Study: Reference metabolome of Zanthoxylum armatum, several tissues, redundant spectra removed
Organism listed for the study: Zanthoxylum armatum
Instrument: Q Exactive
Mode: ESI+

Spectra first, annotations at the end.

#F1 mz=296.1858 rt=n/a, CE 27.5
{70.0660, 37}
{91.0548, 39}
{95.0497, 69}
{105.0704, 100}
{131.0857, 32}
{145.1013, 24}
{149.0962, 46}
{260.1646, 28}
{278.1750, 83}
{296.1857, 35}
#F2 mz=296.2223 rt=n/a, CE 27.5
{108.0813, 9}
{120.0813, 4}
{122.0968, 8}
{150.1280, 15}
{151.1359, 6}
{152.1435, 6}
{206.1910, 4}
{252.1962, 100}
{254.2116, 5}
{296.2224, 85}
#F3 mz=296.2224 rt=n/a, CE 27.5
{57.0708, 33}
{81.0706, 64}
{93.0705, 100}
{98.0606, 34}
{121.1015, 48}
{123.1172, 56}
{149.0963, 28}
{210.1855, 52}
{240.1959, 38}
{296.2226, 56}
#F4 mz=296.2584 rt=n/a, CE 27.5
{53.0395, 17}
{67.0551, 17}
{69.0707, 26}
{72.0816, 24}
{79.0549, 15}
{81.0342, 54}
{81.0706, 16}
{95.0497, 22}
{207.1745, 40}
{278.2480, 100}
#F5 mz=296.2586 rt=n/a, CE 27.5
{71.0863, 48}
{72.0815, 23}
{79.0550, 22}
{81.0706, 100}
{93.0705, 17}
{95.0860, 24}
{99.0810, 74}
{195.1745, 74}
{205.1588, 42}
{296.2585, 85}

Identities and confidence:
F1 (296.1858): The ion is C16H26NO4+.
Annotated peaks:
- m/z 70.0660 C4H8N+
- m/z 91.0548 C7H7+
- m/z 95.0497 C6H7O+
- m/z 105.0704 C8H9+ loss of C8H17NO4
- m/z 131.0857 C10H11+ loss of C6H15NO4
- m/z 145.1013 C11H13+ loss of C5H13NO4
- m/z 149.0962 C10H13O+ loss of C6H13NO3
- m/z 260.1646 C16H22NO2+ loss of 2 H2O
- m/z 278.1750 C16H24NO3+ loss of H2O
- m/z 296.1857 precursor
F2 (296.2223): The ion is C17H30NO3+.
Annotated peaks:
- m/z 108.0813 C7H10N+ loss of C10H20O3
- m/z 120.0813 C8H10N+ loss of C9H20O3
- m/z 122.0968 C8H12N+ loss of C9H18O3
- m/z 150.1280 C10H16N+ loss of C7H14O3
- m/z 152.1435 C10H18N+ loss of C7H12O3
- m/z 252.1962 C15H26NO2+ loss of C2H4O
- m/z 254.2116 C15H28NO2+ loss of C2H2O
- m/z 296.2224 precursor
F3 (296.2224): Likely formula C17H29NO3 ([M+H]+, ion C17H30NO3+). (p = 0.91).
Annotated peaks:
- m/z 57.0708 C4H9+
- m/z 81.0706 C6H9+
- m/z 93.0705 C7H9+
- m/z 98.0606 C5H8NO+ loss of C12H22O2
- m/z 121.1015 C9H13+ loss of C8H17NO3
- m/z 123.1172 C9H15+ loss of C8H15NO3
- m/z 149.0963 C10H13O+ loss of C7H17NO2
- m/z 210.1855 C13H24NO+ loss of C4H6O2
- m/z 240.1959 C14H26NO2+ loss of C3H4O
- m/z 296.2226 precursor
F4 (296.2584): Likely formula C18H33NO2 ([M+H]+, ion C18H34NO2+).
Annotated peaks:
- m/z 53.0395 C4H5+
- m/z 67.0551 C5H7+
- m/z 69.0707 C5H9+
- m/z 72.0816 C4H10N+
- m/z 79.0549 C6H7+
- m/z 81.0342 C5H5O+
- m/z 81.0706 C6H9+
- m/z 95.0497 C6H7O+
- m/z 207.1745 C14H23O+ loss of C4H11NO
- m/z 278.2480 C18H32NO+ loss of H2O
Structure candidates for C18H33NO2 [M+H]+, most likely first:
- 0.25 N-(2-hydroxy-2-methylpropyl)tetradeca-2,4-dienamide, CCCCCCCCCC=CC=CC(=O)NCC(C)(C)O
- 0.75 other
F5 (296.2586): The ion is C18H34NO2+. (p = 1.00).
Annotated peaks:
- m/z 71.0863 C5H11+
- m/z 72.0815 C4H10N+
- m/z 79.0550 C6H7+
- m/z 81.0706 C6H9+
- m/z 93.0705 C7H9+
- m/z 95.0860 C7H11+
- m/z 99.0810 C6H11O+ loss of C12H23NO
- m/z 195.1745 C13H23O+ loss of C5H11NO
- m/z 296.2585 precursor
